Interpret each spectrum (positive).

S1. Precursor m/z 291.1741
strong (>30%): 84.0811 [C5H10N+] 132.0845 [C6H14NS+ loss of C7H13NO3] 291.1730 [precursor]
medium (5-30%): 144.0811 [C10H10N+ loss of C3H17NO3S]
weak (<5%): 86.0967 198.1128 215.1395 245.1278 246.1135 273.1231
Annotation: Likely formula C13H26N2O3S ([M+H]+, ion C13H27N2O3S+). Confidence 0.99. Eluted at 213 s.

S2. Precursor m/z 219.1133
strong (>30%): 120.0809 [C8H10N+ loss of C4H5NO2]
medium (5-30%): 146.0966 [C10H12N+ loss of C2H3NO2] 174.0916 [C11H12NO+ loss of CH3NO] 191.1181 [C11H15N2O+ loss of CO] 219.1138 [precursor]
weak (<5%): 87.0443 91.0543 103.0542 128.0580 131.0493 159.0922 160.0759 201.1392
Annotation: The ion is C12H15N2O2+. Likely class: Carboxylic acids and derivatives. Confidence 1.00. Eluted at 222 s.
Candidates for C12H14N2O2 [M+H]+, with the chance of each: 0.46 Cyclo(L-Phe-Ala), CC1NC(=O)C(Cc2ccccc2)NC1=O; 0.54 not listed

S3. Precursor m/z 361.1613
strong (>30%): 138.0552 [C7H8NO2+]
medium (5-30%): 96.0445 98.0602 [C5H8NO+] 116.0708 126.0552 [C6H8NO2+] 144.0658 [C6H10NO3+] 168.0658 [C8H10NO3+ loss of C7H15NO5] 176.0921 [C7H14NO4+ loss of C8H11NO4] 186.0764 [C8H12NO4+ loss of C7H13NO4]
weak (<5%): 81.0338 84.0447 [C4H6NO+] 84.0811 [C5H10N+] 86.0967 [C5H12N+] 97.0285 99.0441 104.0708 [C4H10NO2+] 109.0286 127.0394 136.0761 301.1399
Annotation: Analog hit: (anNAM)-A | CC(=O)NC1C2OCC(O2)C(O)C1OC(C)C(=O)NC(C)C(=O)O | [M+H]+ | delta +14.0157 | +CH2. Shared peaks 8, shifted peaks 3. So [M+H]+ of C15H24N2O8. The link is tentative. Eluted at 223 s.

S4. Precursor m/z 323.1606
strong (>30%): 263.1400 [C14H19N2O3+ loss of C2H4O2] 273.1236 [C15H17N2O3+ loss of CH6O2] 291.1340 [C15H19N2O4+ loss of CH4O] 305.1489 [C16H21N2O4+ loss of H2O] 323.1604 [precursor]
medium (5-30%): 84.0446 [C4H6NO+] 84.0811 [C5H10N+] 86.0966 [C5H12N+] 105.0700 [C8H9+] 116.0707 [C5H10NO2+] 120.0813 [C8H10N+] 129.1024 [C6H13N2O+ loss of C10H10O4] 145.1010 [C11H13+ loss of C5H10N2O5] 159.0806 [C11H11O+ loss of C5H12N2O4] 217.0842 219.1152 245.1282 [C14H17N2O2+ loss of C2H6O3] 278.1383 [C15H20NO4+ loss of CH3NO] 291.0968 305.1084 306.1350 [C16H20NO5+ loss of NH3] 309.1449 [C15H21N2O5+ loss of CH2]
Annotation: Tentative composition C16H23N2O5+. Confidence 0.82. Eluted at 235 s.

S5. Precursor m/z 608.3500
strong (>30%): 89.0599 [C4H9O2+] 133.0861 [C6H13O3+] 459.2808 [C20H43O11+ loss of C5H11NO4]
medium (5-30%): 87.0443 [C4H7O2+] 177.1124 [C8H17O4+]
weak (<5%): 84.0809 86.0965 107.0707 117.0913 120.0809 129.1022 131.0704 175.0968 221.1389 [C10H21O5+] 239.1496 283.1751 327.2011 353.2164 371.2272 415.2530 447.3450 608.3421
Annotation: Likely formula C25H50O15 ([M+NH4]+, ion C25H54NO15+). Confidence 0.93. Eluted at 237 s.
Candidates for C25H50O15 [M+NH4]+, with the chance of each: 0.13 OCCOCCOCCOCCOCCOCCOCCOCCOCCOCCOC1OCC(O)C(O)C1O (in silico); 0.06 OCCOCCOCCOCCOCCOCCOCCOCCOCCOCCOC1OC(CO)C(O)C1O (in silico); 0.04 O=C(O)OCCOCCOCCOCCOCCOCCOCCOCCOCCOCCOCCOCCO; 0.77 not listed

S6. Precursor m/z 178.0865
strong (>30%): 160.0759 [C10H10NO+ loss of H2O]
medium (5-30%): 132.0446 [C8H6NO+ loss of C2H6O] 132.0809 [C9H10N+ loss of CH2O2] 178.0864 [precursor]
weak (<5%): 115.0543 118.0652 [C8H8N+ loss of C2H4O2] 136.0758 142.0653
Annotation: Likely formula C10H11NO2 ([M+H]+, ion C10H12NO2+). Confidence 0.90. Eluted at 239 s.
Candidates for C10H11NO2 [M+H]+, with the chance of each: 0.09 3-(2-hydroxyethyl)-1,3-dihydroindol-2-one, O=C1Nc2ccccc2C1CCO; 0.08 3-hydroxy-1,3,4,5-tetrahydro-1-benzazepin-2-one, O=C1Nc2ccccc2CCC1O; 0.04 3a-Hydroxyfuroindoline, OC12CCOC1Nc1ccccc12; 0.03 CC1c2ccccc2NC(=O)C1O (in silico); 0.76 not listed

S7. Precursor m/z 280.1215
strong (>30%): 86.0966 [C5H12N+ loss of C6H10O5S] 95.0856 [C7H11+ loss of C4H11NO5S] 113.0962 [C7H13O+ loss of C4H9NO4S] 263.0949 [C11H19O5S+ loss of NH3]
medium (5-30%): 86.9901 [C3H3OS+ loss of C8H19NO4] 87.0998 105.0006 [C3H5O2S+ loss of C8H17NO3] 141.0913 [C8H13O2+ loss of C3H9NO3S] 145.0683 [C7H13OS+ loss of C4H9NO4] 248.1278 262.1443 280.1202 [precursor]
weak (<5%): 85.1014 93.0701 123.0806 127.0577 [C7H11S+ loss of C4H11NO5] 159.1020 171.0837 [C9H15OS+ loss of C2H7NO4] 216.1046 217.0894 [C10H17O3S+ loss of CH5NO2] 234.1138 248.0909
Annotation: The ion is C11H22NO5S+. Confidence 0.98. Eluted at 240 s.

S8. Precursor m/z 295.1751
strong (>30%): 89.0599 [C4H9O2+] 127.0755 [C7H11O2+ loss of C6H16O5] 133.0861 [C6H13O3+ loss of C7H14O4]
medium (5-30%): 83.0494 [C5H7O+] 101.0598 [C5H9O2+ loss of C8H18O5] 177.1125 [C8H17O4+ loss of C5H10O3] 263.1045 263.1395 277.1660 [C13H25O6+ loss of H2O]
weak (<5%): 84.0809 86.0967 87.0442 99.0441 145.0862 [C7H13O3+ loss of C6H14O4] 145.1013 147.0922 161.0963 165.1028 189.0903 203.1047 217.0873 277.1149
Annotation: Likely formula C13H26O7 ([M+H]+, ion C13H27O7+). Confidence 0.87. Eluted at 248 s.

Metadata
Source given for the study: environmental samples
MS platform: Q Exactive
Run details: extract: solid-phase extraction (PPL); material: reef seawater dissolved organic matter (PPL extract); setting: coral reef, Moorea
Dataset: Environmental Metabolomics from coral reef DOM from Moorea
